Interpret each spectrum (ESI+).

{"spectrum_id": 1, "precursor_mz": 501.3210, "charge": "1+", "peak_list": [[391.300, 636, "C28H39O+"], [249.148, 533, "C15H21O3+"], [213.163, 502, "C16H21+"], [203.143, 643, "C14H19O+"], [201.164, 685, "C15H21+"], [199.148, 692, "C15H19+"], [187.148, 999, "C14H19+"], [185.132, 635, "C14H17+"], [175.148, 580, "C13H19+"], [173.132, 629, "C13H17+"], [161.132, 535, "C12H17+"], [159.116, 445, "C12H15+"], [147.117, 459, "C11H15+"], [145.101, 505, "C11H13+"], [133.101, 528, "C10H13+"], [121.101, 400, "C9H13+"], [119.085, 682, "C9H11+"], [109.101, 374, "C8H13+"]]}
Result: Ion formula C30H45O6+; adduct and structure open. Class: Prenol lipids. Estimated probability 1.00. Eluted at 5.7 min.

{"spectrum_id": 2, "precursor_mz": 473.3261, "charge": "1+", "peak_list": [[409.309, 524, "C28H41O2+ (CH2O2 + H2O lost)"], [391.299, 421, "C28H39O+ (CH6O4 lost)"], [249.148, 540], [213.163, 517, "C16H21+"], [203.142, 711], [201.163, 731, "C15H21+"], [199.149, 451, "C15H19+"], [187.147, 999, "C14H19+"], [185.132, 623, "C14H17+"], [175.148, 626, "C13H19+"], [173.132, 794, "C13H17+"], [161.132, 695, "C12H17+"], [159.117, 426, "C12H15+"], [147.116, 443, "C11H15+"], [145.101, 652, "C11H13+"], [133.101, 423, "C10H13+"], [121.101, 449, "C9H13+"], [119.086, 498]]}
Result: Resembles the [M+H]+ spectrum of ilexgeninA (CC1CCC2(C(=O)O)CCC3(C)C(=CCC4C5(C)CCC(O)C(C)(C(=O)O)C5CCC43C)C2C1(C)O, m/z 503.3367); the precursor differs by -CH2O. So [M+H]+ of C29H44O5. The link is tentative. Eluted at 5.7 min.

{"spectrum_id": 3, "precursor_mz": 635.3942, "charge": "1+", "peak_list": [[453.335, 278, "C30H45O3+"], [436.331, 242], [435.326, 627, "C30H43O2+"], [409.311, 416, "C28H41O2+"], [407.331, 456, "C29H43O+"], [389.322, 204], [203.180, 300, "C15H23+"], [201.163, 480, "C15H21+"], [189.163, 379, "C14H21+"], [187.149, 380, "C14H19+"], [177.164, 213, "C13H21+"], [175.148, 194, "C13H19+"], [165.054, 444, "C9H9O3+"], [161.132, 221, "C12H17+"], [149.132, 194, "C11H17+"], [147.117, 262, "C11H15+"], [147.043, 999, "C9H7O2+"], [145.100, 182, "C11H13+"]]}
Result: Ion C39H55O7+, likely [M+H]+ of C39H54O7; structure open. Estimated probability 0.97. Eluted at 7.2 min.

{"spectrum_id": 4, "precursor_mz": 517.3157, "charge": "1+", "peak_list": [[455.316, 999, "C29H43O4+ (CH2O3 lost)"], [437.304, 376, "C29H41O3+ (CH4O4 lost)"], [419.295, 263], [391.297, 346, "C28H39O+"], [219.137, 273, "C14H19O2+"], [203.144, 306], [201.164, 350, "C15H21+"], [199.148, 557, "C15H19+"], [191.142, 311, "C13H19O+"], [187.147, 800, "C14H19+"], [185.132, 487, "C14H17+"], [175.148, 290, "C13H19+"], [173.131, 555], [161.131, 271, "C12H17+"], [159.116, 269, "C12H15+"], [147.117, 270, "C11H15+"], [145.100, 348], [119.085, 324, "C9H11+"]]}
Result: Ion formula C30H45O7+; adduct and structure open. Estimated probability 0.98. Eluted at 5.1 min.

{"spectrum_id": 5, "precursor_mz": 499.3049, "charge": "1+", "peak_list": [[457.325, 217], [455.316, 999, "C29H43O4+ (CO2 lost)"], [421.311, 215, "C29H41O2+ (CH2O4 lost)"], [203.143, 383, "C14H19O+"], [201.166, 262], [199.148, 335, "C15H19+"], [197.134, 229], [187.147, 646, "C14H19+"], [185.130, 464], [173.134, 296], [171.117, 197, "C13H15+"], [161.132, 211, "C12H17+"], [159.117, 196, "C12H15+"], [145.102, 339, "C11H13+"], [133.100, 302, "C10H13+"], [131.085, 215, "C10H11+"], [123.043, 191], [119.086, 209, "C9H11+"]]}
Result: Ion formula C30H43O6+; adduct and structure open. Estimated probability 0.97. Eluted at 5.2 min.

{"spectrum_id": 6, "precursor_mz": 587.3949, "charge": "1+", "peak_list": [[558.017, 439], [437.340, 359, "C30H45O2+"], [247.169, 331, "C16H23O2+"], [219.174, 134, "C15H23O+"], [204.103, 131], [203.181, 351], [202.165, 192], [201.163, 767, "C15H21+"], [191.179, 999, "C14H23+"], [189.164, 308, "C14H21+"], [187.146, 183], [175.148, 140, "C13H19+"], [161.133, 156], [147.117, 166, "C11H15+"], [147.043, 408, "C9H7O2+"], [135.116, 135, "C10H15+"], [121.102, 167, "C9H13+"], [119.085, 279, "C9H11+"]]}
Result: Ion formula C35H55O7+; adduct and structure open. Estimated probability 1.00. Eluted at 5.2 min.
Structure candidates, most likely first: 0.05 ziyuglycoside II, CC1CCC2(C(=O)O)CCC3(C)C(=CCC4C5(C)CCC(OC6OCC(O)C(O)C6O)C(C)(C)C5CCC43C)C2C1(C)O as [M+H-H2O]+ | 0.04 CC1C2C3=CCC4C5(C)CCC(OC6OCC(O)C(O)C6O)C(C)(C)C5CCC4(C)C3(C)CCC23CCC1(C)OC3=O as [M+H]+ | 0.04 CC1=C2C3=CCC4C5(C)CCC(OC6OC(CO)C(O)C6O)C(C)(C)C5CCC4(C)C3(C)CCC2C(C(=O)O)CC1C as [M+H]+ | 0.87 none of these

{"spectrum_id": 7, "precursor_mz": 455.3154, "charge": "1+", "peak_list": [[409.311, 668], [391.300, 721, "C28H39O+ (CH2O2 + H2O lost)"], [259.169, 480], [213.163, 859, "C16H21+"], [205.158, 676, "C14H21O+"], [201.164, 597, "C15H21+"], [199.148, 673, "C15H19+"], [187.148, 946, "C14H19+"], [185.132, 543, "C14H17+"], [175.148, 594, "C13H19+"], [173.132, 620, "C13H17+"], [161.132, 999, "C12H17+"], [159.117, 628, "C12H15+"], [147.116, 520, "C11H15+"], [145.101, 752, "C11H13+"], [133.100, 423, "C10H13+"], [121.101, 612, "C9H13+"], [119.085, 944, "C9H11+"]]}
Result: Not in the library, but it fragments like a known compound (C=C(C)C1CCC2(C(=O)O)CCC3(C)C(CCC4C5(C)CCC(=O)C(C)(C)C5C(O)CC43C)C12) offset by -16.0313 = -CH4. Ion C29H43O4+, neutral C29H42O4. Treat the relationship as a lead only. Eluted at 5.7 min.

{"spectrum_id": 8, "precursor_mz": 483.3095, "charge": "1+", "peak_list": [[423.326, 432], [405.316, 484, "C29H41O+ (CH2O4 lost)"], [219.137, 436, "C14H19O2+"], [213.165, 597], [203.142, 382, "C14H19O+"], [201.164, 820, "C15H21+"], [199.146, 615], [191.142, 441, "C13H19O+"], [189.165, 551], [187.148, 999, "C14H19+"], [185.132, 732, "C14H17+"], [175.148, 600, "C13H19+"], [173.132, 837, "C13H17+"], [161.133, 487, "C12H17+"], [159.116, 413, "C12H15+"], [147.116, 375, "C11H15+"], [133.102, 382], [119.085, 802, "C9H11+"]]}
Result: Ion formula C30H43O5+; adduct and structure open. Class: Prenol lipids. Estimated probability 0.99. Eluted at 5.4 min.

{"spectrum_id": 9, "precursor_mz": 585.3785, "charge": "1+", "peak_list": [[558.014, 238], [435.327, 441], [247.169, 326, "C16H23O2+"], [207.173, 145, "C14H23O+"], [203.180, 215, "C15H23+"], [202.166, 217], [201.163, 999, "C15H21+"], [191.179, 226, "C14H23+"], [189.163, 324, "C14H21+"], [187.146, 225], [175.148, 186, "C13H19+"], [173.132, 238, "C13H17+"], [161.132, 299, "C12H17+"], [159.117, 154, "C12H15+"], [149.132, 472, "C11H17+"], [145.100, 198, "C11H13+"], [133.101, 171, "C10H13+"], [119.085, 149, "C9H11+"]]}
Result: Ion formula C35H53O7+; adduct and structure open. Estimated probability 0.94. Eluted at 5.6 min.

{"spectrum_id": 10, "precursor_mz": 469.3311, "charge": "1+", "peak_list": [[405.315, 829, "C29H41O+ (CH2O2 + H2O lost)"], [219.174, 527, "C15H23O+"], [213.163, 607, "C16H21+"], [203.143, 571, "C14H19O+"], [201.163, 999, "C15H21+"], [199.148, 729, "C15H19+"], [187.148, 989, "C14H19+"], [185.132, 593, "C14H17+"], [175.148, 480, "C13H19+"], [173.132, 571, "C13H17+"], [161.132, 360, "C12H17+"], [159.117, 742, "C12H15+"], [147.117, 386, "C11H15+"], [145.101, 673, "C11H13+"], [133.101, 674, "C10H13+"], [121.101, 518, "C9H13+"], [119.085, 626, "C9H11+"], [107.085, 475, "C8H11+"]]}
Result: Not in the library, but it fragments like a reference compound (C=C(C)C1CCC2(C(=O)O)CCC3(C)C(CCC4C5(C)CCC(=O)C(C)(C)C5C(O)CC43C)C12) offset by -2.0157 = -H2. Formula C30H44O4, [M+H]+. Probably two fewer hydrogens (one more ring or double bond); the site is not known. The formula is firmer than the structure. Eluted at 5.4 min.

{"spectrum_id": 11, "precursor_mz": 435.3252, "charge": "1+", "peak_list": [[435.325, 999, "C30H43O2+ (precursor)"], [389.320, 733, "C29H41+ (CH2O2 lost)"], [213.164, 303, "C16H21+"], [201.163, 524, "C15H21+"], [199.147, 401, "C15H19+"], [187.147, 393, "C14H19+"], [175.148, 334, "C13H19+"], [173.133, 398, "C13H17+"], [161.132, 440, "C12H17+"], [159.117, 362, "C12H15+"], [149.133, 402, "C11H17+"], [147.117, 444, "C11H15+"], [145.101, 368, "C11H13+"], [135.116, 327, "C10H15+"], [133.101, 355, "C10H13+"], [121.101, 317, "C9H13+"], [119.085, 488, "C9H11+"], [107.086, 338, "C8H11+"]]}
Result: Ion formula C30H43O2+; adduct and structure open. Class: Prenol lipids. Estimated probability 1.00. Co-elutes with scan 9, which gives this ion as a fragment: possibly formed in the source. Eluted at 5.6 min.

{"spectrum_id": 12, "precursor_mz": 503.3364, "charge": "1+", "peak_list": [[421.309, 530, "C29H41O2+ (CH6O4 lost)"], [403.301, 376], [213.164, 371, "C16H21+"], [203.142, 668, "C14H19O+"], [201.164, 664, "C15H21+"], [199.147, 720, "C15H19+"], [187.148, 999, "C14H19+"], [185.132, 544, "C14H17+"], [175.148, 533, "C13H19+"], [173.132, 623, "C13H17+"], [171.118, 301], [161.132, 371, "C12H17+"], [159.116, 495, "C12H15+"], [147.116, 483, "C11H15+"], [145.101, 380, "C11H13+"], [133.101, 595, "C10H13+"], [121.101, 312, "C9H13+"], [119.085, 538, "C9H11+"]]}
Result: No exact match. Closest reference: a known compound, CC1CCC2(C(=O)O)CCC3(C)C(=CCC4C5(C)C(O)C(O)C(O)C(C)(C)C5CCC43C)C2C1(C)O ([M+H]+ 505.3524), shifted by -2.0157 (-H2). Likely C30H46O6, observed as [M+H]+. The scaffold is a hypothesis. Eluted at 5.8 min.

{"spectrum_id": 13, "precursor_mz": 517.3160, "charge": "1+", "peak_list": [[472.317, 359], [471.310, 999, "C29H43O5+ (CH2O2 lost)"], [453.300, 329, "C29H41O4+ (CH2O2 + H2O lost)"], [425.305, 185, "C28H41O3+ (C2H4O4 lost)"], [407.295, 296, "C28H39O2+"], [400.257, 368], [399.252, 851, "C25H35O4+"], [331.192, 447], [211.148, 205, "C16H19+"], [199.148, 244, "C15H19+"], [191.143, 207, "C13H19O+"], [187.149, 213], [173.132, 331, "C13H17+"], [171.116, 322, "C13H15+"], [159.117, 228, "C12H15+"], [145.100, 262, "C11H13+"], [133.101, 218, "C10H13+"], [107.084, 236]]}
Result: Ion C30H45O7+, likely [M+H]+ of C30H44O7; structure open. Estimated probability 0.90. Eluted at 5.5 min.

{"spectrum_id": 14, "precursor_mz": 453.3357, "charge": "1+", "peak_list": [[409.308, 434, "C28H41O2+ (C2H4O lost)"], [391.299, 473, "C28H39O+ (C2H6O2 lost)"], [259.169, 449, "C17H23O2+"], [213.164, 857, "C16H21+"], [201.163, 999, "C15H21+"], [199.148, 868, "C15H19+"], [187.147, 714, "C14H19+"], [175.149, 626], [173.133, 843, "C13H17+"], [161.132, 733, "C12H17+"], [159.117, 593, "C12H15+"], [147.115, 555], [145.101, 665, "C11H13+"], [133.101, 647, "C10H13+"], [121.101, 604, "C9H13+"], [119.085, 692, "C9H11+"], [109.100, 484, "C8H13+"], [95.085, 680, "C7H11+"]]}
Result: Ion formula C30H45O3+; adduct and structure open. Estimated probability 0.99. Eluted at 5.6 min.

{"spectrum_id": 15, "precursor_mz": 505.3520, "charge": "1+", "peak_list": [[451.320, 346, "C30H43O3+ (3 H2O lost)"], [433.309, 318, "C30H41O2+ (H8O4 lost)"], [406.320, 300], [405.314, 999, "C29H41O+"], [213.163, 551, "C16H21+"], [203.143, 398, "C14H19O+"], [201.163, 664, "C15H21+"], [199.148, 723, "C15H19+"], [187.148, 731, "C14H19+"], [185.132, 322, "C14H17+"], [175.147, 401, "C13H19+"], [173.132, 504, "C13H17+"], [159.117, 416, "C12H15+"], [145.102, 355, "C11H13+"], [133.101, 433, "C10H13+"], [121.101, 292, "C9H13+"], [119.086, 397, "C9H11+"], [107.086, 382, "C8H11+"]]}
Result: Ion formula C30H49O6+; adduct and structure open. Estimated probability 1.00. Eluted at 5.5 min.

{"spectrum_id": 16, "precursor_mz": 1037.6569, "charge": "1+", "peak_list": [[502.324, 143], [501.322, 405, "C30H45O6+"], [484.313, 113], [483.310, 305, "C30H43O5+"], [474.329, 106], [473.326, 339, "C29H45O5+"], [465.300, 97, "C30H41O4+"], [458.333, 112], [457.330, 368, "C29H45O4+"], [456.319, 304], [455.316, 999, "C29H43O4+"], [438.308, 153], [437.305, 468, "C29H41O3+"], [419.295, 147, "C29H39O2+"], [409.310, 91, "C28H41O2+"], [391.299, 140, "C28H39O+"], [203.180, 116, "C15H23+"], [175.148, 111, "C13H19+"]]}
Result: Ion formula C60H93O14+; adduct and structure open. Estimated probability 0.97. Eluted at 5.7 min.

{"spectrum_id": 17, "precursor_mz": 485.3268, "charge": "1+", "peak_list": [[421.309, 428, "C29H41O2+ (CH2O2 + H2O lost)"], [403.301, 280], [203.143, 625, "C14H19O+"], [201.163, 904, "C15H21+"], [199.149, 403], [189.165, 282], [187.147, 999, "C14H19+"], [185.133, 429, "C14H17+"], [175.148, 774, "C13H19+"], [173.132, 806, "C13H17+"], [161.131, 284], [159.116, 427, "C12H15+"], [147.117, 419, "C11H15+"], [145.100, 323, "C11H13+"], [135.116, 273, "C10H15+"], [133.101, 732, "C10H13+"], [119.085, 509, "C9H11+"], [107.085, 262, "C8H11+"]]}
Result: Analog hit: ilexgeninA | CC1CCC2(C(=O)O)CCC3(C)C(=CCC4C5(C)CCC(O)C(C)(C(=O)O)C5CCC43C)C2C1(C)O | [M+H]+ | delta -18.0106 | -H2O. That gives C30H45O5+. The link is tentative. Eluted at 5.8 min.

{"spectrum_id": 18, "precursor_mz": 503.3355, "charge": "1+", "peak_list": [[457.331, 461, "C29H45O4+ (CH2O2 lost)"], [405.316, 370, "C29H41O+ (CH6O5 lost)"], [391.299, 472, "C28H39O+"], [223.168, 422, "C14H23O2+"], [219.139, 723], [213.162, 393], [205.159, 962, "C14H21O+"], [201.164, 921, "C15H21+"], [199.149, 385], [187.148, 933, "C14H19+"], [185.133, 384, "C14H17+"], [177.162, 389], [175.148, 999, "C13H19+"], [173.132, 769, "C13H17+"], [147.116, 378, "C11H15+"], [145.101, 643, "C11H13+"], [119.085, 379, "C9H11+"], [107.085, 391, "C8H11+"]]}
Result: Ion formula C30H47O6+; adduct and structure open. Estimated probability 1.00. Eluted at 5.5 min.
Structure candidates for C30H46O6 [M+H]+, most likely first: 0.20 Medicagenic acid, CC1(C)CCC2(C(=O)O)CCC3(C)C(=CCC4C5(C)CC(O)C(O)C(C)(C(=O)O)C5CCC43C)C2C1 | 0.04 ilexgeninA, CC1CCC2(C(=O)O)CCC3(C)C(=CCC4C5(C)CCC(O)C(C)(C(=O)O)C5CCC43C)C2C1(C)O | 0.76 none of these

{"spectrum_id": 19, "precursor_mz": 807.4161, "charge": "1+", "peak_list": [[483.310, 295, "C30H43O5+"], [465.300, 205, "C30H41O4+"], [456.320, 314], [455.315, 894, "C29H43O4+"], [438.308, 209], [437.305, 545, "C29H41O3+"], [419.295, 300, "C29H39O2+"], [409.313, 148], [391.299, 247, "C28H39O+"], [307.102, 174, "C12H19O9+"], [201.164, 204, "C15H21+"], [191.143, 161, "C13H19O+"], [175.148, 382, "C13H19+"], [173.132, 187, "C13H17+"], [163.060, 523, "C6H11O5+"], [145.049, 999, "C6H9O4+"], [127.038, 655, "C6H7O3+"], [103.039, 296, "C4H7O3+"]]}
Result: Ion formula C42H63O15+; adduct and structure open. Estimated probability 0.92. Eluted at 5.1 min.

{"spectrum_id": 20, "precursor_mz": 440.2770, "charge": "1+", "peak_list": [[440.276, 90, "C20H43NO7P+ (precursor)"], [422.269, 30], [258.111, 29], [257.212, 82], [203.180, 32], [201.164, 120, "C15H21+"], [191.179, 36], [189.163, 43, "C14H21+"], [187.147, 29], [185.078, 43], [184.073, 999, "C5H15NO4P+"], [159.115, 36], [124.999, 96, "C2H6O4P+"], [123.041, 29], [119.084, 30], [109.102, 29], [104.107, 202, "C5H14NO+"], [86.096, 50, "C5H12N+"]]}
Result: lysophosphatidylcholine; LPC 12:0; C20H42NO7P; [M+H]+. The spectrum gives chain length, not branching or attachment site. Eluted at 5.8 min.

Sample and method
Species named by the depositors: Homo sapiens
Mass spectrometer: maXis
This injection: extract: ethanol; method: C18 RP-UHPLC, positive polarity, Bruker maXis Impact; material: blackberries
Project: CIAO C18-LC-MS/MS Positive Polarity
MassIVE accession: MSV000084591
